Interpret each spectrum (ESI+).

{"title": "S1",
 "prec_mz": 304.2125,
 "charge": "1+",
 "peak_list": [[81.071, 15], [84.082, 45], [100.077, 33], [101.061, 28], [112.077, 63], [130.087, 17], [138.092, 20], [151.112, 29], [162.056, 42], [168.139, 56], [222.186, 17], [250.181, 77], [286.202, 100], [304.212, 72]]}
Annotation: C15H30NO5+; most likely C15H29NO5 as [M+H]+. No structure assigned. Class: Fatty Acyls. Retention 3.1 min.
Peak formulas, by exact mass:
81.071 = C6H9+
84.082 = C5H10N+
100.077 = C5H10NO+
101.061 = C5H9O2+
112.077 = C6H10NO+
130.087 = C6H12NO2+
138.092 = C8H12NO+
151.112 = C10H15O+
168.139 = C10H18NO+
222.186 = C14H24NO+ (CH6O4 lost)
250.181 = C15H24NO2+ (3 H2O lost)
286.202 = C15H28NO4+ (H2O lost)
304.212 = precursor
Structure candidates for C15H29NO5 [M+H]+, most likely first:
O=C(O)CCCCCCCC(O)CNCCCCC(=O)O (in silico): 0.11
something else: 0.89

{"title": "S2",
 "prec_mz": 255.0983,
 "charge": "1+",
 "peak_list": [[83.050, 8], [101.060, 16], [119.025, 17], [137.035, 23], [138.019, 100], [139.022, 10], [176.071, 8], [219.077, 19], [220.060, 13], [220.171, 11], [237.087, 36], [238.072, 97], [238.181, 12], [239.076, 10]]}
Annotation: Ion formula C11H15N2O5+; adduct and structure open. Retention 2.7 min.
Peak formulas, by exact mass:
83.050 = C5H7O+
101.060 = C5H9O2+
137.035 = C6H5N2O2+
138.019 = C6H4NO3+
176.071 = C10H10NO2+ (CH5NO3 lost)
219.077 = C11H11N2O3+ (2 H2O lost)
237.087 = C11H13N2O4+ (H2O lost)
238.072 = C11H12NO5+ (NH3 lost)

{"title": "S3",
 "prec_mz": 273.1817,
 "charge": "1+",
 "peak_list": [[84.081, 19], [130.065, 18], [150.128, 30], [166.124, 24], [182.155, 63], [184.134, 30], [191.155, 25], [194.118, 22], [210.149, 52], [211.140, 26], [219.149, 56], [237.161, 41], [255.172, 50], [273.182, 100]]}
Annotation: Best ion formula, uncertain: C13H25N2O4+. Retention 2.9 min.
Peak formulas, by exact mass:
84.081 = C5H10N+
130.065 = C9H8N+
150.128 = C10H16N+
166.124 = C10H16NO+
182.155 = C11H20NO+ (C2H5NO3 lost)
184.134 = C10H18NO2+ (C3H7NO2 lost)
191.155 = C12H19N2+ (CH6O4 lost)
194.118 = C11H16NO2+ (C2H9NO2 lost)
210.149 = C12H20NO2+ (CH5NO2 lost)
219.149 = C13H19N2O+ (3 H2O lost)
237.161 = C13H21N2O2+ (2 H2O lost)
255.172 = C13H23N2O3+ (H2O lost)
273.182 = precursor

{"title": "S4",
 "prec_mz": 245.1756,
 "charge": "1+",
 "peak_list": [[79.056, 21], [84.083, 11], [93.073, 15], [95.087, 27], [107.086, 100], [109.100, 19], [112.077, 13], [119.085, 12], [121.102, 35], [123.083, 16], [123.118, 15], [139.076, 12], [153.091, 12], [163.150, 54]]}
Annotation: C13H25O4+; most likely C13H24O4 as [M+H]+. No structure assigned. Retention 3.3 min.
Peak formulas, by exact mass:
79.056 = C6H7+
95.087 = C7H11+
107.086 = C8H11+
121.102 = C9H13+
123.118 = C9H15+
163.150 = C12H19+ (CH6O4 lost)

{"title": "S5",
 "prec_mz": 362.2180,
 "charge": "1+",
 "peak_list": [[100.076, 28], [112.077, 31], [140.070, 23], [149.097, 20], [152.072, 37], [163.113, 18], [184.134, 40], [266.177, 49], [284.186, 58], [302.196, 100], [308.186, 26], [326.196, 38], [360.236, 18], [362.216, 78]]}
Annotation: C17H32NO7+; most likely C17H31NO7 as [M+H]+. No structure assigned. Retention 3.1 min.
Peak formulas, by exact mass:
100.076 = C5H10NO+
112.077 = C6H10NO+
140.070 = C7H10NO2+
149.097 = C10H13O+
152.072 = C8H10NO2+
163.113 = C11H15O+
184.134 = C10H18NO2+
266.177 = C15H24NO3+ (C2H8O4 lost)
284.186 = C15H26NO4+ (C2H6O3 lost)
302.196 = C15H28NO5+ (C2H4O2 lost)
308.186 = C17H26NO4+ (3 H2O lost)
326.196 = C17H28NO5+ (2 H2O lost)
362.216 = precursor

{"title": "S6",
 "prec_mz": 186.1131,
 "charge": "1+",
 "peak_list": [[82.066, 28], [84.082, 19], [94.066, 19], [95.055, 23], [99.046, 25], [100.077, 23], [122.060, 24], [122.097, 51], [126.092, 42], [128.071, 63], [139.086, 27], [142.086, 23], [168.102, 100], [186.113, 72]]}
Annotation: Ion formula C9H16NO3+; adduct and structure open. Retention 0.3 min.
Peak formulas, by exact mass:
82.066 = C5H8N+
84.082 = C5H10N+
94.066 = C6H8N+ (C3H8O3 lost)
100.077 = C5H10NO+ (C4H6O2 lost)
122.060 = C7H8NO+ (C2H8O2 lost)
122.097 = C8H12N+ (CH2O2 + H2O lost)
126.092 = C7H12NO+ (C2H4O2 lost)
128.071 = C6H10NO2+ (C3H6O lost)
142.086 = C7H12NO2+ (C2H4O lost)
168.102 = C9H14NO2+ (H2O lost)
186.113 = precursor

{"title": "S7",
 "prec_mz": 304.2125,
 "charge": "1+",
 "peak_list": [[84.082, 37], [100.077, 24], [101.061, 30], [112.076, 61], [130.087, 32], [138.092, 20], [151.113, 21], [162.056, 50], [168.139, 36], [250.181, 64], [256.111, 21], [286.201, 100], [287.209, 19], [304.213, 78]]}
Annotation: C15H30NO5+; most likely C15H29NO5 as [M+H]+. No structure assigned. Retention 3.1 min.
Peak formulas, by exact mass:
84.082 = C5H10N+
100.077 = C5H10NO+
101.061 = C5H9O2+
112.076 = C6H10NO+
130.087 = C6H12NO2+
138.092 = C8H12NO+
151.113 = C10H15O+
168.139 = C10H18NO+
250.181 = C15H24NO2+ (3 H2O lost)
286.201 = C15H28NO4+ (H2O lost)
304.213 = precursor
Structure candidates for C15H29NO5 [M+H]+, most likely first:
O=C(O)CCCCCCCC(O)CNCCCCC(=O)O (in silico): 0.11
something else: 0.89

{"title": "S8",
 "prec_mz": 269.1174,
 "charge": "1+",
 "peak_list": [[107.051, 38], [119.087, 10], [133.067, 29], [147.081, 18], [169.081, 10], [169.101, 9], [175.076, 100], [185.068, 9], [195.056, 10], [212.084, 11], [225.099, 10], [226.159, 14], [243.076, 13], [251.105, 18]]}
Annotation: Ion formula C17H17O3+; adduct and structure open. Retention 4.4 min.
Peak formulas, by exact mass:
119.087 = C9H11+
147.081 = C10H11O+
169.101 = C13H13+
175.076 = C11H11O2+ (C6H6O lost)
212.084 = C14H12O2+•

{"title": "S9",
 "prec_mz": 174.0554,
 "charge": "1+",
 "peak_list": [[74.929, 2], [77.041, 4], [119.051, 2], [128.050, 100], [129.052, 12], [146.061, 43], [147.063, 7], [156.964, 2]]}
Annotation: Ion formula C10H8NO2+; adduct and structure open. Class: Indoles and derivatives. Retention 1.4 min.
Peak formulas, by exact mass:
128.050 = C9H6N+ (CH2O2 lost)
146.061 = C9H8NO+ (CO lost)
Structure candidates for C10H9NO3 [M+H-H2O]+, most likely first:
(2-oxo-2,3-dihydro-1H-indol-3-yl)acetic acid, O=C(O)CC1C(O)=Nc2ccccc21: 0.30
something else: 0.70

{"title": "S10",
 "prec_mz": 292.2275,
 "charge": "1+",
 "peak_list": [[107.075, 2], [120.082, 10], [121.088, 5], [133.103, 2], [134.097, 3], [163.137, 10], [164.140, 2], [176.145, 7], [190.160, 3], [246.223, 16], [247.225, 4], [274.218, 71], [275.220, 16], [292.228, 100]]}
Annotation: C18H30NO2+; most likely C18H29NO2 as [M+H]+. No structure assigned. Retention 4.3 min.
Peak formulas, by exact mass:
120.082 = C8H10N+
134.097 = C9H12N+
163.137 = C11H17N+•
176.145 = C12H18N+
190.160 = C13H20N+
246.223 = C17H28N+ (CH2O2 lost)
274.218 = C18H28NO+ (H2O lost)
292.228 = precursor

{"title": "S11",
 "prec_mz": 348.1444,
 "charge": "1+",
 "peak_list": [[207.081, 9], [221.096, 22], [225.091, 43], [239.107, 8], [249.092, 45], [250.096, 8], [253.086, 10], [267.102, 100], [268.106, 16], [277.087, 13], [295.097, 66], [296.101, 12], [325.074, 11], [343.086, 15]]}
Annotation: C18H22NO6+; most likely C18H18O6 as [M+NH4]+. No structure assigned. Retention 3.7 min.
Peak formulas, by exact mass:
207.081 = C15H11O+
221.096 = C16H13O+
225.091 = C15H13O2+
239.107 = C16H15O2+
249.092 = C17H13O2+ (CH9NO4 lost)
253.086 = C16H13O3+ (C2H9NO3 lost)
267.102 = C17H15O3+ (CH7NO3 lost)
277.087 = C18H13O3+ (H9NO3 lost)
295.097 = C18H15O4+ (2 H2O + NH3 lost)

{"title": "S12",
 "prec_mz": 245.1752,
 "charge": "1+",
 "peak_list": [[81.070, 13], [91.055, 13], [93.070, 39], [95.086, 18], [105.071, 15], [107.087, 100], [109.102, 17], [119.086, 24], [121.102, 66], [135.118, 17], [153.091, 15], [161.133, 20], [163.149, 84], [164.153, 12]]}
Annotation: C13H25O4+; most likely C13H24O4 as [M+H]+. No structure assigned. Class: Prenol lipids. Retention 3.3 min.
Peak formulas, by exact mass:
81.070 = C6H9+
91.055 = C7H7+
93.070 = C7H9+
95.086 = C7H11+
105.071 = C8H9+
107.087 = C8H11+
109.102 = C8H13+
119.086 = C9H11+
121.102 = C9H13+
135.118 = C10H15+
161.133 = C12H17+ (CH8O4 lost)
163.149 = C12H19+ (CH6O4 lost)

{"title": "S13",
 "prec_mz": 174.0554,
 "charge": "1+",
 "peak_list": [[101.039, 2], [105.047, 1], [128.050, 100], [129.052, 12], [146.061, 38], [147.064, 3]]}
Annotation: Ion formula C10H8NO2+; adduct and structure open. Class: Indoles and derivatives. Retention 1.5 min.
Peak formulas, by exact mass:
128.050 = C9H6N+ (CH2O2 lost)
146.061 = C9H8NO+ (CO lost)
Structure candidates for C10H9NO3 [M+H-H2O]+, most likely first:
(2-oxo-2,3-dihydro-1H-indol-3-yl)acetic acid, O=C(O)CC1C(O)=Nc2ccccc21: 0.30
something else: 0.70

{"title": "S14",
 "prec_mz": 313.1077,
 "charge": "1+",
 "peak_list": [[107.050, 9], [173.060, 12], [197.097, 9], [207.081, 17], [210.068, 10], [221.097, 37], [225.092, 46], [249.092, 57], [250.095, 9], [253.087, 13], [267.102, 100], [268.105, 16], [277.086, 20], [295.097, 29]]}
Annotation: C18H17O5+; most likely C18H16O5 as [M+H]+. No structure assigned. Retention 3.7 min.
Peak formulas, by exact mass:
107.050 = C7H7O+
173.060 = C11H9O2+
197.097 = C14H13O+
207.081 = C15H11O+
210.068 = C14H10O2+•
221.097 = C16H13O+ (C2H4O4 lost)
225.092 = C15H13O2+ (C3H4O3 lost)
249.092 = C17H13O2+ (CH2O2 + H2O lost)
253.087 = C16H13O3+ (C2H4O2 lost)
267.102 = C17H15O3+ (CH2O2 lost)
277.086 = C18H13O3+ (2 H2O lost)
295.097 = C18H15O4+ (H2O lost)

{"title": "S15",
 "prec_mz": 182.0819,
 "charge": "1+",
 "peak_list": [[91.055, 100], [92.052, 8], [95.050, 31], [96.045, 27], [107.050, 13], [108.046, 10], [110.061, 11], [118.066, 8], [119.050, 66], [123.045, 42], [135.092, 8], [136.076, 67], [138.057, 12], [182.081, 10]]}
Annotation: [M+H]+ of C9H11NO3. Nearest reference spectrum Tyrosine, NC(Cc1ccc(O)cc1)C(=O)O; the fit is partial, so an isomer is as likely. Belongs to Carboxylic acids and derivatives. Retention 0.3 min.
Peak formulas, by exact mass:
91.055 = C7H7+ (C2H5NO3 lost)
95.050 = C6H7O+ (C3H5NO2 lost)
107.050 = C7H7O+ (C2H5NO2 lost)
119.050 = C8H7O+ (CH5NO2 lost)
123.045 = C7H7O2+ (C2H5NO lost)
136.076 = C8H10NO+ (CH2O2 lost)
182.081 = precursor

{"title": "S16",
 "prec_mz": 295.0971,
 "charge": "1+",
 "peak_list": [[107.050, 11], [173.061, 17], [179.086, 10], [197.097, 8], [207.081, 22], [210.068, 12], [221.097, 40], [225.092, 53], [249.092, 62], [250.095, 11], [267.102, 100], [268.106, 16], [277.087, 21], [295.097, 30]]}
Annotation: Ion formula C18H15O4+; adduct and structure open. Retention 3.7 min.
Peak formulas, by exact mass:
107.050 = C7H7O+
173.061 = C11H9O2+
179.086 = C14H11+
197.097 = C14H13O+ (C4H2O3 lost)
207.081 = C15H11O+ (C3H4O3 lost)
210.068 = C14H10O2+•
221.097 = C16H13O+ (C2H2O3 lost)
225.092 = C15H13O2+ (C3H2O2 lost)
249.092 = C17H13O2+ (CH2O2 lost)
267.102 = C17H15O3+ (CO lost)
277.087 = C18H13O3+ (H2O lost)
295.097 = precursor

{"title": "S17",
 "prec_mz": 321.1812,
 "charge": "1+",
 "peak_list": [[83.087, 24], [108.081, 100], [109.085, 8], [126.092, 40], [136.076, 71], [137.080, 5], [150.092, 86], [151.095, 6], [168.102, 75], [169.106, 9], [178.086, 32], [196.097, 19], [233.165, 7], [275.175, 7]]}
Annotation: C17H25N2O4+; most likely C17H24N2O4 as [M+H]+. No structure assigned. Retention 4.0 min.
Peak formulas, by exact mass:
83.087 = C6H11+
108.081 = C7H10N+
126.092 = C7H12NO+
136.076 = C8H10NO+
150.092 = C9H12NO+
168.102 = C9H14NO2+
178.086 = C10H12NO2+
196.097 = C10H14NO3+
233.165 = C14H21N2O+ (C3H4O3 lost)

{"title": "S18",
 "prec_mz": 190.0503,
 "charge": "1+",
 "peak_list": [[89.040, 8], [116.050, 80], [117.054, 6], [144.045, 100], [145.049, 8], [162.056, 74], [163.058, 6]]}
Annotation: C10H7NO3, seen as [M+H]+. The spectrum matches Kynurenic acid, O=C(O)c1cc(=O)c2ccccc2[nH]1 (MSI level 2). Belongs to Organoheterocyclic compounds > Quinolines and derivatives. Retention 3.4 min.
Peak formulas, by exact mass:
89.040 = C7H5+
116.050 = C8H6N+ (C2H2O3 lost)
144.045 = C9H6NO+ (CH2O2 lost)
162.056 = C9H8NO2+ (CO lost)

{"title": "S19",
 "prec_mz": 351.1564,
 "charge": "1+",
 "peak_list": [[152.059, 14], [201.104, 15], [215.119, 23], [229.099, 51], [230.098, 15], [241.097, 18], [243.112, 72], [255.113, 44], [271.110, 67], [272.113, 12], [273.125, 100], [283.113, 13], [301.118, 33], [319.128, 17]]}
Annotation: C17H23N2O6+; most likely C17H22N2O6 as [M+H]+. No structure assigned. Retention 3.2 min.
Peak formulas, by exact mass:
152.059 = C7H8N2O2+•
201.104 = C12H13N2O+
215.119 = C13H15N2O+
229.099 = C13H13N2O2+
241.097 = C14H13N2O2+
243.112 = C11H17NO5+•
255.113 = C15H15N2O2+ (C2H8O4 lost)
271.110 = C15H15N2O3+ (C2H8O3 lost)
273.125 = C15H17N2O3+ (C2H6O3 lost)

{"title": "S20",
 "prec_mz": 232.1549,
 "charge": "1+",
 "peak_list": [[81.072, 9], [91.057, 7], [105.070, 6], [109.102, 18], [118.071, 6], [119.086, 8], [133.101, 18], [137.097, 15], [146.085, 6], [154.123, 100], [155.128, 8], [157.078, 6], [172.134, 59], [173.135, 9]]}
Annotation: Ion formula C11H22NO4+; adduct and structure open. Retention 2.7 min.
Peak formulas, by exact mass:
105.070 = C8H9+
109.102 = C8H13+
119.086 = C9H11+
133.101 = C10H13+ (CH9NO4 lost)
137.097 = C9H13O+ (C2H9NO3 lost)
154.123 = C9H16NO+ (C2H6O3 lost)
172.134 = C9H18NO2+ (C2H4O2 lost)

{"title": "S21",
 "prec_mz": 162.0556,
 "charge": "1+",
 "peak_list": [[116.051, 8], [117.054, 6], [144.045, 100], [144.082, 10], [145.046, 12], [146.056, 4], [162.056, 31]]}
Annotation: C9H8NO2+; most likely C9H7NO2 as [M+H]+. No structure assigned. Retention 1.4 min.
Peak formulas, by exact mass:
116.051 = C8H6N+ (CH2O2 lost)
144.045 = C9H6NO+ (H2O lost)
162.056 = precursor
Structure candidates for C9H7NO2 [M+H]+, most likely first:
2,4-Quinolinediol, Oc1cc(O)c2ccccc2n1: 0.14
2,8-Quinolinediol, O=c1ccc2cccc(O)c2[nH]1: 0.06
quinoline-2,6-diol, Oc1ccc2nc(O)ccc2c1: 0.04
7-hydroxy-1H-quinolin-2-one, O=c1ccc2ccc(O)cc2[nH]1: 0.04
something else: 0.72

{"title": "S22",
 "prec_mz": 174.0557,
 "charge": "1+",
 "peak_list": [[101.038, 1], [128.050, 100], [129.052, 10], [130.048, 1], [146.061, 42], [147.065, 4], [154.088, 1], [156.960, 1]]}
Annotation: Ion formula C10H8NO2+; adduct and structure open. Class: Indoles and derivatives. Retention 1.4 min.
Peak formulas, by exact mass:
128.050 = C9H6N+ (CH2O2 lost)
146.061 = C9H8NO+ (CO lost)
Structure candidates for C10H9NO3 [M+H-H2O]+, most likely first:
(2-oxo-2,3-dihydro-1H-indol-3-yl)acetic acid, O=C(O)CC1C(O)=Nc2ccccc21: 0.30
something else: 0.70

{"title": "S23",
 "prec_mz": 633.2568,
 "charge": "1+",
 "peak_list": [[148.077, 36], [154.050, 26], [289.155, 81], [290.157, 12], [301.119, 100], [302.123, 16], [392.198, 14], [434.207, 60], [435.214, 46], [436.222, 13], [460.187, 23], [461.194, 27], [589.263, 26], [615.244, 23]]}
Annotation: C33H37N4O9+; most likely C33H36N4O9 as [M+H]+. No structure assigned. Class: Tetrapyrroles and derivatives. Retention 4.5 min.
Peak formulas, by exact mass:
148.077 = C9H10NO+
154.050 = C7H8NO3+
289.155 = C16H21N2O3+
301.119 = C16H17N2O4+
392.198 = C23H26N3O3+
434.207 = C22H30N2O7+•
461.194 = C23H29N2O8+

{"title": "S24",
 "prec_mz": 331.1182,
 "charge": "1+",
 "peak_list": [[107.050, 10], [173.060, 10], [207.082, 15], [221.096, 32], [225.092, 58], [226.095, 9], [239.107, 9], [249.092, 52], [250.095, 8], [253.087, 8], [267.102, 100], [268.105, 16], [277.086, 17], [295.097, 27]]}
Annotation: C18H19O6+; most likely C18H18O6 as [M+H]+. No structure assigned. Retention 3.7 min.
Peak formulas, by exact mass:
107.050 = C7H7O+
173.060 = C11H9O2+
207.082 = C15H11O+
221.096 = C16H13O+
225.092 = C15H13O2+
239.107 = C16H15O2+ (C2H4O4 lost)
249.092 = C17H13O2+ (CH6O4 lost)
253.087 = C16H13O3+ (C2H6O3 lost)
267.102 = C17H15O3+ (CH2O2 + H2O lost)
277.086 = C18H13O3+ (3 H2O lost)
295.097 = C18H15O4+ (2 H2O lost)

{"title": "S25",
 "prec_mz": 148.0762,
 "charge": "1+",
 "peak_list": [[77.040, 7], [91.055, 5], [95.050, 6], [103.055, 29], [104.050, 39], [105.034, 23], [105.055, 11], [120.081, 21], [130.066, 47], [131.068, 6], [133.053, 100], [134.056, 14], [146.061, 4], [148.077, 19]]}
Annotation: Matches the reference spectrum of 3-methyl-2-oxindole. Formula C9H9NO, ion [M+H]+, structure CC1C(=O)Nc2ccccc21. Could also be Cc1c(O)[nH]c2ccccc12. Class: Organoheterocyclic compounds > Indoles and derivatives. Retention 3.5 min.
Peak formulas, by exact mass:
77.040 = C6H5+ (C3H5NO lost)
91.055 = C7H7+ (C2H3NO lost)
95.050 = C6H7O+ (C3H3N lost)
103.055 = C8H7+ (CH3NO lost)
104.050 = C7H6N+ (C2H4O lost)
105.034 = C7H5O+ (C2H5N lost)
120.081 = C8H10N+ (CO lost)
130.066 = C9H8N+ (H2O lost)
133.053 = C8H7NO+•
148.077 = precursor

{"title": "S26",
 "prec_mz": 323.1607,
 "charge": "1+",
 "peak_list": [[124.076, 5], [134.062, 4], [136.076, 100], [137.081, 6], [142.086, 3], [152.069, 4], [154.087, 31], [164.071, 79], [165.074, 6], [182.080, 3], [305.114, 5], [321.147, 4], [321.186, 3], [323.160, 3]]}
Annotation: Ion formula C16H23N2O5+; adduct and structure open. Retention 2.8 min.
Peak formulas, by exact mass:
124.076 = C7H10NO+
136.076 = C8H10NO+
154.087 = C8H12NO2+
164.071 = C9H10NO2+
323.160 = precursor

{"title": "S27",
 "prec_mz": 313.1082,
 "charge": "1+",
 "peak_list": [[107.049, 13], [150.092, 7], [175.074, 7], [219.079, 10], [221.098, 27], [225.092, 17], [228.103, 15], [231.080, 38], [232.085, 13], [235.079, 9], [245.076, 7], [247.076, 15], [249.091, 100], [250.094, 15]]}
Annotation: C18H17O5+; most likely C18H16O5 as [M+H]+. No structure assigned. Retention 3.6 min.
Peak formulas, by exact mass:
107.049 = C7H7O+
221.098 = C16H13O+ (C2H4O4 lost)
225.092 = C15H13O2+ (C3H4O3 lost)
231.080 = C17H11O+ (CH6O4 lost)
247.076 = C17H11O2+ (CH6O3 lost)
249.091 = C17H13O2+ (CH2O2 + H2O lost)

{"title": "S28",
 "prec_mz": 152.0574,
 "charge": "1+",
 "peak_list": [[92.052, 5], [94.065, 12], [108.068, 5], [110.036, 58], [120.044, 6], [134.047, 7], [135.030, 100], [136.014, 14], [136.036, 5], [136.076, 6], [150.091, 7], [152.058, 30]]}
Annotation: Ion formula C5H6N5O+; adduct and structure open. Class: Imidazopyrimidines. Retention 0.4 min.
Peak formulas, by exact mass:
110.036 = C4H4N3O+ (CH2N2 lost)
134.047 = C5H4N5+ (H2O lost)
135.030 = C5H3N4O+ (NH3 lost)
152.058 = precursor

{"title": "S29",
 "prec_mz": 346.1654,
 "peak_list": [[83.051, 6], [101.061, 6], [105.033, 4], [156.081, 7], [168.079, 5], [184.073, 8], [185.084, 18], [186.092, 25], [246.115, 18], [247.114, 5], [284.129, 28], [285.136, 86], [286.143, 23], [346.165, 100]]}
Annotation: Not annotated. Retention 1.3 min.

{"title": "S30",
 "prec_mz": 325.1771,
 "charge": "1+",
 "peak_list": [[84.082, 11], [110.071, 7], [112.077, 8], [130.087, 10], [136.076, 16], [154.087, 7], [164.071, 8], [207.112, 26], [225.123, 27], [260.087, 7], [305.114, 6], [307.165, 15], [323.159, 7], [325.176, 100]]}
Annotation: Best ion formula, uncertain: C16H25N2O5+. Retention 2.8 min.
Peak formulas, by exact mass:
84.082 = C5H10N+
112.077 = C6H10NO+
130.087 = C6H12NO2+
136.076 = C8H10NO+
154.087 = C8H12NO2+
164.071 = C9H10NO2+
207.112 = C11H15N2O2+
225.123 = C11H17N2O3+
307.165 = C16H23N2O4+ (H2O lost)
325.176 = precursor

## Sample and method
Study organism: Rhinoceros
MS platform: maXis
Preparation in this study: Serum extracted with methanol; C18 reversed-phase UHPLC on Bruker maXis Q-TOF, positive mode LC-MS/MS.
Extract: methanol
Material: serum
Study: SD Zoo - Rhino serum - 2020
Repository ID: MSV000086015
